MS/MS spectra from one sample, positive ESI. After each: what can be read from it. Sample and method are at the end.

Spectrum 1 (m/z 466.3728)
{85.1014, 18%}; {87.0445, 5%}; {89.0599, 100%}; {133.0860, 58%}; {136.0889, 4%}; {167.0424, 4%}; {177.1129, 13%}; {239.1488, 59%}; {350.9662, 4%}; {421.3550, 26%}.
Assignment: Ion C24H52NO7+, likely [M+NH4]+ of C24H48O7; structure open. Likely class: Carboxylic acids and derivatives. (p = 0.95). Retention 5.7 min.
Annotated peaks: 421.3550 C23H49O6+ (loss of CH3NO) | 239.1488 C10H23O6+ | 87.0445 C4H7O2+ | 85.1014 C6H13+

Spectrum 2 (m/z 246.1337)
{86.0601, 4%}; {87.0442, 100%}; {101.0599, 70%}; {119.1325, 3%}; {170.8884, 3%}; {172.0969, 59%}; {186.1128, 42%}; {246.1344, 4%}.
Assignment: Ion C11H20NO5+, likely [M+H]+ of C11H19NO5; structure open. Likely class: Carboxylic acids and derivatives. (p = 0.90). Retention 6.0 min.
Annotated peaks: 246.1344 C11H20NO5+ (precursor) | 186.1128 C9H16NO3+ (loss of C2H4O2) | 172.0969 C8H14NO3+ (loss of C3H6O2) | 101.0599 C5H9O2+ | 87.0442 C4H7O2+ | 86.0601 C4H8NO+
Ranked candidates for C11H19NO5 [M+H]+: CCC(=O)OCCN(CCOC(C)=O)C(C)=O (in silico): 14% | CCC(=O)N(CCOC(C)=O)CCOC(C)=O (in silico): 5% | none of these: 81%

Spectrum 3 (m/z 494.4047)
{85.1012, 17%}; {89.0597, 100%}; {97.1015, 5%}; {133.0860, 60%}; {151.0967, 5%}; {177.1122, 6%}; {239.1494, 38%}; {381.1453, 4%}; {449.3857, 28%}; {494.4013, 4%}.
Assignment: Ion C26H56NO7+, likely [M+NH4]+ of C26H52O7; structure open. (p = 0.94). Retention 5.9 min.
Annotated peaks: 494.4013 C26H56NO7+ (precursor) | 449.3857 C25H53O6+ (loss of CH3NO) | 239.1494 C10H23O6+ | 151.0967 C6H15O4+ | 97.1015 C7H13+ | 85.1012 C6H13+

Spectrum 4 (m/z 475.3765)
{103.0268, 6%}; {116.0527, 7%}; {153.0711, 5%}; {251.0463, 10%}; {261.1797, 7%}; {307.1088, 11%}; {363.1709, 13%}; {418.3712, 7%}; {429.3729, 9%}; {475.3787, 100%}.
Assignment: No confident match or formula. Retention 6.0 min.

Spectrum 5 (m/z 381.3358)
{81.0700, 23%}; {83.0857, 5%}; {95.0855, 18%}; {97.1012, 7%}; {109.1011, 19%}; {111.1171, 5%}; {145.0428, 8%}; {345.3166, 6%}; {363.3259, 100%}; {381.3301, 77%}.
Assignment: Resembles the [M+H]+ spectrum of FA 22:1 (m/z 339.3258); the precursor differs by +C2H2O. So [M+H]+ of C24H44O3. The link is tentative. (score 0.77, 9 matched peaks). Retention 5.8 min.
Annotated peaks: 363.3259 C24H43O2+ (loss of H2O) | 345.3166 C24H41O+ (loss of 2 H2O) | 111.1171 C8H15+ | 109.1011 C8H13+ | 97.1012 C7H13+ | 95.0855 C7H11+ | 83.0857 C6H11+ | 81.0700 C6H9+

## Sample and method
Acquired on: Q-Exactive
Study design: Non-targeted MS/MS screening of natural products from the methanotroph Methylobacter tundripaludum. Wild type, a knockout mutant and 15N-labelled cultures were analysed, along with chromatographic fractions for structure elucidation.
Run type: blank
Project: Methylobacter Natural Product Discovery
Keywords: Natural Products, Mass spectrometry, MS/MS, Discovery
